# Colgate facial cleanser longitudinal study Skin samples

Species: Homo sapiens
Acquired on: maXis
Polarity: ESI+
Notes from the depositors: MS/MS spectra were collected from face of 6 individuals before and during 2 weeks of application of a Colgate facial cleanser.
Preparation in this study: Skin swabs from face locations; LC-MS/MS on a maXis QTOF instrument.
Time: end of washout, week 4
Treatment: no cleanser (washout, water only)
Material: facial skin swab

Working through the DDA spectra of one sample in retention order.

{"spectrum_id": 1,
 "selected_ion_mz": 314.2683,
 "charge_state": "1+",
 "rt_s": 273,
 "peakList": [[314.2676, 31, "C18H36NO3+ (precursor)"], [297.2689, 11], [296.2559, 44, "C18H34NO2+ (H2O lost)"], [295.2238, 36], [279.2416, 23], [278.2470, 100, "C18H32NO+ (2 H2O lost)"], [277.2100, 19], [259.2016, 10], [248.2358, 29, "C17H30N+ (CH6O3 lost)"], [189.1227, 15], [183.0745, 10], [149.0583, 13], [137.0978, 10], [107.0714, 10, "C4H11O3+"]]}
Annotation: Ion formula C18H36NO3+; adduct and structure open. (p = 0.98)

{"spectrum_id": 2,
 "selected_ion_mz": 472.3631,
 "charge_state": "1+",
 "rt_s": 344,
 "peakList": [[472.3618, 100, "C26H50NO6+ (precursor)"], [470.2788, 4], [455.3516, 6], [454.3520, 15, "C26H48NO5+ (H2O lost)"], [410.3477, 4], [301.1656, 4, "C15H25O6+"], [270.1202, 4], [237.1548, 9], [236.1486, 79, "C10H22NO5+"], [179.0761, 4], [165.1297, 5], [157.1015, 5, "C12H13+"], [144.1011, 4, "C7H14NO2+"], [134.1127, 6]]}
Annotation: Fragments are those of a lyso-DGTS or lyso-DGTA betaine lipid. Mass fits LDGTS 16:1, C26H49NO6, as [M+H]+.

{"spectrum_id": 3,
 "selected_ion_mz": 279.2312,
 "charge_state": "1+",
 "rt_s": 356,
 "peakList": [[279.2310, 100, "C18H31O2+ (precursor)"], [277.2194, 4], [261.2196, 7, "C18H29O+ (H2O lost)"], [243.2095, 4, "C18H27+ (2 H2O lost)"], [237.1876, 4], [223.1700, 4, "C14H23O2+ (C4H8 lost)"], [209.1525, 5, "C13H21O2+ (C5H10 lost)"], [195.1382, 4, "C12H19O2+ (C6H12 lost)"], [151.1470, 4, "C11H19+"], [137.1318, 4, "C10H17+"], [123.1159, 12, "C9H15+"], [109.1006, 8, "C8H13+"], [95.0849, 16, "C7H11+"], [81.0700, 4, "C6H9+"]]}
Annotation: Ion formula C18H31O2+; adduct and structure open. (p = 1.00)

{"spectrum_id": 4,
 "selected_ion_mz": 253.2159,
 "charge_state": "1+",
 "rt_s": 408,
 "peakList": [[253.2166, 27, "C16H29O2+ (precursor)"], [237.2210, 15], [236.2108, 29], [235.2049, 100, "C16H27O+ (H2O lost)"], [217.1946, 24, "C16H25+ (2 H2O lost)"], [189.0063, 12], [179.1440, 16, "C12H19O+ (C4H10O lost)"], [163.1486, 8, "C12H19+ (C4H10O2 lost)"], [151.1128, 15, "C10H15O+"], [139.1444, 19], [123.1168, 15, "C9H15+"], [107.0840, 14, "C8H11+"], [97.1012, 13, "C7H13+"], [95.0839, 10]]}
Annotation: Ion formula C16H29O2+; adduct and structure open. (p = 0.99)
